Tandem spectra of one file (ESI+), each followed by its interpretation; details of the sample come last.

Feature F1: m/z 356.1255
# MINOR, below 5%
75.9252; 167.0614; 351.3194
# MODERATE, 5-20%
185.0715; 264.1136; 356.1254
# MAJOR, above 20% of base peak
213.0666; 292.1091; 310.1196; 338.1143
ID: Ion C18H18N3O5+, likely [M+H]+ of C18H17N3O5; structure open. Estimated probability 0.99. Retention 9.0 min.
Fragment ions: 185.0715 C11H9N2O+; 213.0666 C12H9N2O2+; 264.1136 C16H14N3O+; 292.1091 C17H14N3O2+; 310.1196 C17H16N3O3+; 338.1143 C18H16N3O4+; 356.1254 C18H18N3O5+ precursor

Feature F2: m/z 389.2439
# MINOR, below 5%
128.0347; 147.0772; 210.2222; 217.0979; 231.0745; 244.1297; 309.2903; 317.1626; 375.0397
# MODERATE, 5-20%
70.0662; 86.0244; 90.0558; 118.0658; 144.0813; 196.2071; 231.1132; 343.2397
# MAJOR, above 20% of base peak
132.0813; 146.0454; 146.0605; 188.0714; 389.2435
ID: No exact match. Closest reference: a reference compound, CCCCCCCCCNC(Cc1c[nH]c2ccccc12)C(=O)O ([M+H]+ 331.2380), shifted by +58.0055 (+C2H2O2). Formula C22H32N2O4, [M+H]+. The link is tentative. Retention 9.0 min.
Fragment ions: 118.0658 C8H8N+; 132.0813 C9H10N+; 144.0813 C10H10N+; 146.0454 C5H8NO4+; 146.0605 C9H8NO+; 188.0714 C11H10NO2+; 343.2397 C21H31N2O2+; 389.2435 C22H33N2O4+ precursor

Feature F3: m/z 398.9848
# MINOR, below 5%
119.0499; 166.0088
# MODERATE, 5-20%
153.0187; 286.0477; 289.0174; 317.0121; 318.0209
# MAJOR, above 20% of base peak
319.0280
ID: Ion C15H11O9S2+, likely [M+H]+ of C15H10O9S2; structure open. Estimated probability 0.97. Retention 9.0 min.
Fragment ions: 153.0187 C7H5O4+; 286.0477 C15H10O6+•; 289.0174 C14H9O5S+; 317.0121 C15H9O6S+; 319.0280 C15H11O6S+
Structure candidates for C15H10O9S2 [M+H]+, most likely first: O=c1cc(-c2ccc(O)c(O)c2SS(=O)(=O)O)oc2cc(O)cc(O)c12 (in silico): 0.13; none of these: 0.87

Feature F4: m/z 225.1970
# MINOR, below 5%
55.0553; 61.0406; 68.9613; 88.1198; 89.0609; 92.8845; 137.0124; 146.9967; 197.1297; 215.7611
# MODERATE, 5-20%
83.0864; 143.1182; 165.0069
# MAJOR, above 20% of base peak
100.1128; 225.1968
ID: C13H24N2O, seen as [M+H]+; assigned to Dicyclohexylurea, O=C(NC1CCCCC1)NC1CCCCC1. Class: Organic carbonic acids and derivatives. Estimated probability 0.94. Retention 9.1 min.
Fragment ions: 55.0553 C4H7+; 83.0864 C6H11+ from *C1CCCCC1; 100.1128 C6H14N+ from *NC1CCCCC1; 143.1182 C7H15N2O+ from *NC(=O)NC1CCCCC1; 225.1968 C13H25N2O+ precursor
Structure candidates for C13H24N2O [M+H]+, most likely first: Dicyclohexylurea, O=C(NC1CCCCC1)NC1CCCCC1: 0.94; none of these: 0.06

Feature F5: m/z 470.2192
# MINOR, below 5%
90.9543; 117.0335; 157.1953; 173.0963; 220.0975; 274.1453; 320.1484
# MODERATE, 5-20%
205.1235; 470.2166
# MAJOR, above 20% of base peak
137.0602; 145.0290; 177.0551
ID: Best ion formula, uncertain: C26H32NO7+. Estimated probability 0.72. Retention 9.1 min.
Fragment ions: 117.0335 C8H5O+; 137.0602 C8H9O2+; 145.0290 C9H5O2+; 177.0551 C10H9O3+; 205.1235 C13H17O2+; 470.2166 C26H32NO7+ precursor

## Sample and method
Instrument: Q Exactive
Time: 18 h
Method: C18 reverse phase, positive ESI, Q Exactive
Run type: medium control
Extract: methanol-water 1:1
Treatment: chemical mixture added
Data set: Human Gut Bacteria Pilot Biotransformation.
